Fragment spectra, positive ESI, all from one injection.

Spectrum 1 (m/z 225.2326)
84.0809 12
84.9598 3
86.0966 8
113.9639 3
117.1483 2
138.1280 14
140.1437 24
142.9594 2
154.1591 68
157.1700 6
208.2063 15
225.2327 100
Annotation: Ion C14H29N2+, likely [M+H]+ of C14H28N2; structure open. Confidence 0.96.
Annotated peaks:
m/z 225.2327 C14H29N2+ precursor
m/z 208.2063 C14H26N+ (loss of NH3)
m/z 157.1700 C9H21N2+ (loss of C5H8)
m/z 154.1591 C10H20N+ (loss of C4H9N)
m/z 140.1437 C9H18N+ (loss of C5H11N)
m/z 138.1280 C9H16N+ (loss of C5H13N)
m/z 86.0966 C5H12N+
m/z 84.0809 C5H10N+

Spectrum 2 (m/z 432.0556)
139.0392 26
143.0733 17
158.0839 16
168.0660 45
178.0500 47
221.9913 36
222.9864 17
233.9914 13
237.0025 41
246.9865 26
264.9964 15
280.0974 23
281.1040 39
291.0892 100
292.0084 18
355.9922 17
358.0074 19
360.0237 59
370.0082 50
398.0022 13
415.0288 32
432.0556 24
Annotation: Ion C19H19BrN3O4+, likely [M+H]+ of C19H18BrN3O4; structure open. Confidence 0.99.
Annotated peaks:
m/z 432.0556 C19H19BrN3O4+ precursor
m/z 415.0288 C19H16BrN2O4+ (loss of NH3)
m/z 370.0082 C18H13BrNO3+ (loss of CH6N2O)
m/z 360.0237 C17H15BrNO3+ (loss of C2H4N2O)
m/z 358.0074 C17H13BrNO3+ (loss of C2H6N2O)
m/z 355.9922 C17H11BrNO3+ (loss of C2H8N2O)
m/z 292.0084 C12H11BrN3O+
m/z 291.0892 C18H13NO3+•
m/z 280.0974 C17H14NO3+
m/z 246.9865 C11H8BrN2+
m/z 237.0025 C10H10BrN2+
m/z 233.9914 C11H9BrN+
m/z 222.9864 C9H8BrN2+
m/z 221.9913 C10H9BrN+
m/z 178.0500 C9H8NO3+
m/z 168.0660 C8H10NO3+
m/z 158.0839 C10H10N2+•
m/z 143.0733 C10H9N+•
m/z 139.0392 C7H7O3+

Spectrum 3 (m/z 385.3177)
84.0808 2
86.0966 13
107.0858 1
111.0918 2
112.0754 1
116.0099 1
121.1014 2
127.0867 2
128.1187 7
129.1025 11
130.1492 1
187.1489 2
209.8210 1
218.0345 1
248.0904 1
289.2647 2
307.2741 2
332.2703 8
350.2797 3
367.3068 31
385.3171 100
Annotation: Tentative composition C20H41N4O3+. Confidence 0.56.
Annotated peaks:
m/z 385.3171 C20H41N4O3+ precursor
m/z 367.3068 C20H39N4O2+ (loss of H2O)
m/z 332.2703 C20H34N3O+ (loss of 2 H2O + NH3)
m/z 307.2741 C19H35N2O+ (loss of CH6N2O2)
m/z 289.2647 C19H33N2+ (loss of CH8N2O3)
m/z 187.1489 C14H19+
m/z 129.1025 C6H13N2O+
m/z 128.1187 C6H14N3+
m/z 127.0867 C6H11N2O+
m/z 121.1014 C9H13+
m/z 112.0754 C6H10NO+
m/z 111.0918 C6H11N2+
m/z 107.0858 C8H11+
m/z 86.0966 C5H12N+
m/z 84.0808 C5H10N+

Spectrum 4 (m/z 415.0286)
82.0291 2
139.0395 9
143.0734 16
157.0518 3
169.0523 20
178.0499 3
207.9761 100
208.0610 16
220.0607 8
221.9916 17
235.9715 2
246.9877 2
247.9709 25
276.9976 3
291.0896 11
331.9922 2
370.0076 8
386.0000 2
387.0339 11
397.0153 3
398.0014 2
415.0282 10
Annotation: The ion is C19H16BrN2O4+. This ion alone may not settle the call. Confidence 0.91.
Annotated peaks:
m/z 415.0282 C19H16BrN2O4+ precursor
m/z 387.0339 C18H16BrN2O3+ (loss of CO)
m/z 370.0076 C18H13BrNO3+ (loss of CH3NO)
m/z 291.0896 C18H13NO3+•
m/z 247.9709 C11H7BrNO+
m/z 221.9916 C10H9BrN+
m/z 220.0607 C11H10NO4+
m/z 208.0610 C10H10NO4+
m/z 207.9761 C9H7BrN+
m/z 169.0523 C11H7NO+•
m/z 143.0734 C10H9N+•
m/z 139.0395 C7H7O3+

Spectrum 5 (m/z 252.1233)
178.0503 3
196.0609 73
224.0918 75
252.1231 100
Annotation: The ion is C13H18NO4+. Confidence 1.00.
Annotated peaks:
m/z 252.1231 C13H18NO4+ precursor
m/z 224.0918 C11H14NO4+ (loss of C2H4)
m/z 196.0609 C9H10NO4+ (loss of C4H8)

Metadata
MS platform: Q Exactive
Preparation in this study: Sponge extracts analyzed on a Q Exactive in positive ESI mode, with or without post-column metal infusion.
Method: positive mode, no metal infusion
Material: sponge extract
Project: 06102022 QE pos-mode
Accession: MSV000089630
